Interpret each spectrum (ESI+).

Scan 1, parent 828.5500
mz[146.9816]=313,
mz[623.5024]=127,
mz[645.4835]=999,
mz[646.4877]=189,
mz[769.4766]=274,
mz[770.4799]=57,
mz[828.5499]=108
C46H80NNaO8P+; most likely C46H80NO8P as [M+Na]+. No structure assigned. Likely class: Glycerophospholipids. Estimated probability 0.98. RT 17.4 min.
Assigned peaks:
  828.5499 precursor
  769.4766 C43H71NaO8P+ (loss of C3H9N)
  623.5024 C41H67O4+
  146.9816 C2H5NaO4P+

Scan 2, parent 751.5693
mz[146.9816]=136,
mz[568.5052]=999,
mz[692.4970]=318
Lipid SM 36:2;O2 (C41H81N2O6P, [M+Na]+); chains and positions are not fixed. Estimated probability 0.99. RT 18.7 min.
Assigned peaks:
  692.4970 C38H72NNaO6P+ (loss of C3H9N)
  146.9816 C2H5NaO4P+

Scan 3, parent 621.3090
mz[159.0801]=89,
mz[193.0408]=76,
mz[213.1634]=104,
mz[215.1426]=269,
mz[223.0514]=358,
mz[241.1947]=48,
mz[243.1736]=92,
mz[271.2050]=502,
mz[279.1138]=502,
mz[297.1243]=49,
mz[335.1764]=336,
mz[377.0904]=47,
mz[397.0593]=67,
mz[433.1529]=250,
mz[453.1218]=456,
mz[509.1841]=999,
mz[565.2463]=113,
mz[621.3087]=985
C33H51O7P2+; most likely C33H50O7P2 as [M+H]+. No structure assigned. Likely class: Benzene and substituted derivatives. Estimated probability 0.96. RT 12.3 min.
Assigned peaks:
  621.3087 precursor
  565.2463 C29H43O7P2+ (loss of C4H8)
  509.1841 C25H35O7P2+
  453.1218 C21H27O7P2+
  433.1529 C19H31O7P2+
  397.0593 C17H19O7P2+
  377.0904 C15H23O7P2+
  335.1764 C19H28O3P+
  297.1243 C15H22O4P+
  279.1138 C15H20O3P+
  271.2050 C19H27O+
  243.1736 C17H23O+
  241.1947 C18H25+
  223.0514 C11H12O3P+
  215.1426 C15H19O+
  213.1634 C16H21+
  159.0801 C11H11O+
Possible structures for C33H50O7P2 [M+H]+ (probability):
  CC(C)(C)c1ccc(OP2OCC3(CO2)COP(=O)(Oc2ccc(C(C)(C)C)cc2C(C)(C)C)OC3)c(C(C)(C)C)c1, p=30%
  CC(C)(C)c1ccc(OP2(=O)OCC3(CO2)COP(=O)(c2ccc(C(C)(C)C)cc2C(C)(C)C)OC3)c(C(C)(C)C)c1 (in silico), p=4%
  not listed, p=66%

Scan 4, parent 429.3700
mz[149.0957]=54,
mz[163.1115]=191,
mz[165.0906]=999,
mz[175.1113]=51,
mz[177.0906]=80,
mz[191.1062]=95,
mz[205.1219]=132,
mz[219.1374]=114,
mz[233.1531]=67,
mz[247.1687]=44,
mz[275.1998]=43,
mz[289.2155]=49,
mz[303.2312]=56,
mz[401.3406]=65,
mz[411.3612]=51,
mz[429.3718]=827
Composition C29H49O2+; not identified further. Estimated probability 0.97. RT 15.9 min.
Assigned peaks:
  429.3718 precursor
  411.3612 C29H47O+ (loss of H2O)
  401.3406 C27H45O2+ (loss of C2H4)
  303.2312 C20H31O2+
  289.2155 C19H29O2+
  275.1998 C18H27O2+
  247.1687 C16H23O2+
  233.1531 C15H21O2+
  219.1374 C14H19O2+
  205.1219 C13H17O2+
  191.1062 C12H15O2+
  177.0906 C11H13O2+
  175.1113 C12H15O+
  165.0906 C10H13O2+
  163.1115 C11H15O+
  149.0957 C10H13O+

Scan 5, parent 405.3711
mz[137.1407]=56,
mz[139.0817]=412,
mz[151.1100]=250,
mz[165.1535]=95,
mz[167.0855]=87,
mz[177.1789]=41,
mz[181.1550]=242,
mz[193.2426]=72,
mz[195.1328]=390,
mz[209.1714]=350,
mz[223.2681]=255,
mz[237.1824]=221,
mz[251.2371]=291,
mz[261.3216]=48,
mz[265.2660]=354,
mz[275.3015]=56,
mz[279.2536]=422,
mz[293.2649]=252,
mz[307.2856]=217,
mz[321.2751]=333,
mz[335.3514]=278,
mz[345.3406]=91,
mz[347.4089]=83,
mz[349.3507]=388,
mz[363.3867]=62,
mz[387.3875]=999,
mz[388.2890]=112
No annotation. RT 17.4 min.

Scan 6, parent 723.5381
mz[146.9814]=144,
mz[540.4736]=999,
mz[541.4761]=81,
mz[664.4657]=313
Lipid SM 34:2;O2 (C39H77N2O6P, [M+Na]+); chains and positions are not fixed. Estimated probability 0.97. RT 16.4 min.
Assigned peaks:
  664.4657 C36H68NNaO6P+ (loss of C3H9N)
  146.9814 C2H5NaO4P+

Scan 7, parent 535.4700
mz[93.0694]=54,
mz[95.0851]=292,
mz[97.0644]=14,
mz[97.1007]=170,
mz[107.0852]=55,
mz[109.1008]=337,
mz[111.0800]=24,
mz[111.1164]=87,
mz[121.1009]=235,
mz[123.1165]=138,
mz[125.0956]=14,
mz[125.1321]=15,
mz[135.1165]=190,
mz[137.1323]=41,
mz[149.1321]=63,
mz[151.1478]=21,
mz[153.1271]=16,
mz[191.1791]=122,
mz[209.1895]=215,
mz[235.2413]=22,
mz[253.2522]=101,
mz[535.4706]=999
Composition C34H63O4+; not identified further. Estimated probability 0.95. RT 13.8 min.
Assigned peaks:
  535.4706 precursor
  253.2522 C17H33O+
  235.2413 C17H31+
  209.1895 C14H25O+
  191.1791 C14H23+
  153.1271 C10H17O+
  151.1478 C11H19+
  149.1321 C11H17+
  137.1323 C10H17+
  135.1165 C10H15+
  125.1321 C9H17+
  125.0956 C8H13O+
  123.1165 C9H15+
  121.1009 C9H13+
  111.1164 C8H15+
  111.0800 C7H11O+
  109.1008 C8H13+
  107.0852 C8H11+
  97.1007 C7H13+
  97.0644 C6H9O+
  95.0851 C7H11+
  93.0694 C7H9+

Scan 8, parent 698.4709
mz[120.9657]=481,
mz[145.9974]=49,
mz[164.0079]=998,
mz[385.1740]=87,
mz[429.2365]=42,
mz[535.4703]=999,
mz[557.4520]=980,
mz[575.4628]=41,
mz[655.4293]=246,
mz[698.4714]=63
C36H70NNaO8P+; most likely C36H70NO8P as [M+Na]+. No structure assigned. Estimated probability 0.99. RT 18.1 min.
Assigned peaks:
  698.4714 precursor
  655.4293 C34H65NaO8P+ (loss of C2H5N)
  575.4628 C34H64NaO5+
  557.4520 C34H62NaO4+
  535.4703 C34H63O4+
  429.2365 C20H39NaO6P+
  385.1740 C17H31NaO6P+
  164.0079 C2H8NNaO4P+
  145.9974 C2H6NNaO3P+

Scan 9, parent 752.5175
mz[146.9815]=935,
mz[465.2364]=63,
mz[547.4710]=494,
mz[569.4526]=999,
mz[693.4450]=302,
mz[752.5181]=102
C40H76NNaO8P+; most likely C40H76NO8P as [M+Na]+. No structure assigned. Estimated probability 0.99. RT 16.9 min.
Assigned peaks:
  752.5181 precursor
  693.4450 C37H67NaO8P+ (loss of C3H9N)
  547.4710 C35H63O4+
  465.2364 C23H39NaO6P+
  146.9815 C2H5NaO4P+

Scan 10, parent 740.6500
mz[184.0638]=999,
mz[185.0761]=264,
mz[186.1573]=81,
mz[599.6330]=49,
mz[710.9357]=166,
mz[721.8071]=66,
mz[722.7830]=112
Unknown. RT 18.6 min.

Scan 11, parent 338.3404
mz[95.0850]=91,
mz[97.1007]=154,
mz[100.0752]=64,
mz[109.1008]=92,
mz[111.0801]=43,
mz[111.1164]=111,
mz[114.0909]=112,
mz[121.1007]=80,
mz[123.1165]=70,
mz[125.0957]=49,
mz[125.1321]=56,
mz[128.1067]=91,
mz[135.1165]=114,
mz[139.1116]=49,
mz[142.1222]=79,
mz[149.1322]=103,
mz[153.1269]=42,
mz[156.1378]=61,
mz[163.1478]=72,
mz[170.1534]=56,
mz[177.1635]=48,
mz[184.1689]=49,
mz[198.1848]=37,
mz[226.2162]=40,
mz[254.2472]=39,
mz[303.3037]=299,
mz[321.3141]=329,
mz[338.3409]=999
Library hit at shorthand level: FA 22:1 amide | C22H43NO | [M+H]+. Double-bond position and branching are not determined. RT 14.2 min.
Assigned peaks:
  338.3409 precursor
  321.3141 C22H41O+ (loss of NH3)
  303.3037 C22H39+ (loss of H2O + NH3)
  254.2472 C16H32NO+ (loss of C6H12)
  226.2162 C14H28NO+
  198.1848 C12H24NO+
  184.1689 C11H22NO+
  177.1635 C13H21+
  170.1534 C10H20NO+
  163.1478 C12H19+
  156.1378 C9H18NO+
  153.1269 C10H17O+
  149.1322 C11H17+
  142.1222 C8H16NO+
  139.1116 C9H15O+
  135.1165 C10H15+
  128.1067 C7H14NO+
  125.1321 C9H17+
  123.1165 C9H15+
  121.1007 C9H13+
  114.0909 C6H12NO+
  111.1164 C8H15+
  109.1008 C8H13+
  97.1007 C7H13+

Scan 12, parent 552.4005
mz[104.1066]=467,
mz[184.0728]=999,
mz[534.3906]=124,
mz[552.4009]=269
Fragments are those of a lysophosphatidylcholine. Mass fits LPC 20:0, C28H58NO7P, as [M+H]+. RT 11.2 min.
Assigned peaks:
  552.4009 precursor
  534.3906 C28H57NO6P+ (loss of H2O)
  184.0728 C5H15NO4P+
  104.1066 C5H14NO+

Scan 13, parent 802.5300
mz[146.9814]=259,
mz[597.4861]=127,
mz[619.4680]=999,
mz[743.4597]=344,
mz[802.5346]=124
C44H78NNaO8P+; most likely C44H78NO8P as [M+Na]+. No structure assigned. Estimated probability 0.99. RT 17.5 min.
Assigned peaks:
  802.5346 precursor
  743.4597 C41H69NaO8P+ (loss of C3H9N)
  597.4861 C39H65O4+
  146.9814 C2H5NaO4P+

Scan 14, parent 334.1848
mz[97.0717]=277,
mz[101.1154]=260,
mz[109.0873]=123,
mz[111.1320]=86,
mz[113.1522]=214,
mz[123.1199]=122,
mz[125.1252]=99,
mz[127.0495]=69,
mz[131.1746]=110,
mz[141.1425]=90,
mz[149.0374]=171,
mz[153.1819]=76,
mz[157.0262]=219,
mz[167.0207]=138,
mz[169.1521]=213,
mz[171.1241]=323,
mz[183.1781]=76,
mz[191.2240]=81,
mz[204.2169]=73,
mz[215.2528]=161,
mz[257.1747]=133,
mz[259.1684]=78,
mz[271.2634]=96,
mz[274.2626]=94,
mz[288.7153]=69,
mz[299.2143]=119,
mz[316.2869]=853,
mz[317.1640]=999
No confident match or formula. RT 13.8 min.

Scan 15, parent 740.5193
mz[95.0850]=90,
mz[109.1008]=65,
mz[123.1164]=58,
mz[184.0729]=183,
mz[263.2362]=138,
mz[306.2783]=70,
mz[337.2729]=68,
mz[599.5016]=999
Composition C41H75NO8P+; not identified further. Likely class: Glycerophospholipids. Estimated probability 1.00. RT 18.2 min.
Assigned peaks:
  599.5016 C39H67O4+
  337.2729 C21H37O3+
  306.2783 C20H36NO+
  263.2362 C18H31O+
  184.0729 C5H15NO4P+
  123.1164 C9H15+
  109.1008 C8H13+
  95.0850 C7H11+

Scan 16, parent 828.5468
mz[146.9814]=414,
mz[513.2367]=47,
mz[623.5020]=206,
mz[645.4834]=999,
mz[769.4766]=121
C46H80NNaO8P+; most likely C46H80NO8P as [M+Na]+. No structure assigned. Estimated probability 0.98. RT 18.4 min.
Assigned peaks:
  769.4766 C43H71NaO8P+ (loss of C3H9N)
  623.5020 C41H67O4+
  513.2367 C27H39NaO6P+
  146.9814 C2H5NaO4P+

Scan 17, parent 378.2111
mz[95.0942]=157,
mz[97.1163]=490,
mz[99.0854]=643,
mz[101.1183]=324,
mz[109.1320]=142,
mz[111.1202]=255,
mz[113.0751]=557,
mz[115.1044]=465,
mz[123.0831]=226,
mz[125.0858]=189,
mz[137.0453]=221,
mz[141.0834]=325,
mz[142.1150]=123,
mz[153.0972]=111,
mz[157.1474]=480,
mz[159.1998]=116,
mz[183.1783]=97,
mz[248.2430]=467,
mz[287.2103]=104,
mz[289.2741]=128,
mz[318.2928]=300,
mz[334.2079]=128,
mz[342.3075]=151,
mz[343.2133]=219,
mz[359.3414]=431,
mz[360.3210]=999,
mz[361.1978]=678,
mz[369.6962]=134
Not annotated. RT 16.8 min.

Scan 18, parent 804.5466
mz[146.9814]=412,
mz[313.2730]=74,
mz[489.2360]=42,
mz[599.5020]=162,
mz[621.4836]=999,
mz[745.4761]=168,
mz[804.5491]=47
C44H80NNaO8P+; most likely C44H80NO8P as [M+Na]+. No structure assigned. Estimated probability 0.95. RT 18.8 min.
Assigned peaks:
  804.5491 precursor
  745.4761 C41H71NaO8P+ (loss of C3H9N)
  599.5020 C39H67O4+
  489.2360 C25H39NaO6P+
  313.2730 C19H37O3+
  146.9814 C2H5NaO4P+

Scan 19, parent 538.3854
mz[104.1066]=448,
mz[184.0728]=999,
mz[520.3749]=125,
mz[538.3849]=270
Fragments are those of a lysophosphatidylcholine. Mass fits LPC 19:0, C27H56NO7P, as [M+H]+. The spectrum gives chain length, not branching or attachment site. RT 10.1 min.
Assigned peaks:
  538.3849 precursor
  520.3749 C27H55NO6P+ (loss of H2O)
  184.0728 C5H15NO4P+
  104.1066 C5H14NO+

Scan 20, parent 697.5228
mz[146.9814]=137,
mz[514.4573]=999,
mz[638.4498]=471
Lipid SM 32:1;O2 (C37H75N2O6P, [M+Na]+); chains and positions are not fixed. Estimated probability 0.97. RT 16.2 min.
Assigned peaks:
  638.4498 C34H66NNaO6P+ (loss of C3H9N)
  514.4573 C32H61NNaO2+
  146.9814 C2H5NaO4P+

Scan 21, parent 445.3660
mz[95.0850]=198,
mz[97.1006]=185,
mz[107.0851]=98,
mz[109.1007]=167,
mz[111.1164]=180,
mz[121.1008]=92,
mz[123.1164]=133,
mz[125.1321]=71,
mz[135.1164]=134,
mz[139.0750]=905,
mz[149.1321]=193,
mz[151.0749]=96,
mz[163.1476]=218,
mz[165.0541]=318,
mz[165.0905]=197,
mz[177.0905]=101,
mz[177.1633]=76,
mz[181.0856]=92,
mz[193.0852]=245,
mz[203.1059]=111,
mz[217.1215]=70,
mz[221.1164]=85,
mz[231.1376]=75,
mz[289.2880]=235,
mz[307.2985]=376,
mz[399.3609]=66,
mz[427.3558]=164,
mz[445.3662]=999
Composition C29H49O3+; not identified further. Estimated probability 0.91. RT 14.6 min.
Assigned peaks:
  445.3662 precursor
  427.3558 C29H47O2+ (loss of H2O)
  399.3609 C28H47O+ (loss of CH2O2)
  307.2985 C21H39O+
  289.2880 C21H37+
  231.1376 C15H19O2+
  221.1164 C13H17O3+
  217.1215 C14H17O2+
  203.1059 C13H15O2+
  193.0852 C11H13O3+
  181.0856 C10H13O3+
  177.1633 C13H21+
  177.0905 C11H13O2+
  165.0905 C10H13O2+
  165.0541 C9H9O3+
  163.1476 C12H19+
  151.0749 C9H11O2+
  149.1321 C11H17+
  139.0750 C8H11O2+
  135.1164 C10H15+
  125.1321 C9H17+
  123.1164 C9H15+
  121.1008 C9H13+
  111.1164 C8H15+
  109.1007 C8H13+
  107.0851 C8H11+
  97.1006 C7H13+
  95.0850 C7H11+

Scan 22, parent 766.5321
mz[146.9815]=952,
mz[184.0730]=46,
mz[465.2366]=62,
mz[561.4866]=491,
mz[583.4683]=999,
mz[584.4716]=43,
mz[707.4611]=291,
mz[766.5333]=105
C41H78NNaO8P+; most likely C41H78NO8P as [M+Na]+. No structure assigned. Likely class: Glycerophospholipids. Estimated probability 0.99. RT 18.0 min.
Assigned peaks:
  766.5333 precursor
  707.4611 C38H69NaO8P+ (loss of C3H9N)
  561.4866 C36H65O4+
  465.2366 C23H39NaO6P+
  146.9815 C2H5NaO4P+

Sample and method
Organism or sample type: Homo sapiens
Instrument: LTQ Velos ETD
This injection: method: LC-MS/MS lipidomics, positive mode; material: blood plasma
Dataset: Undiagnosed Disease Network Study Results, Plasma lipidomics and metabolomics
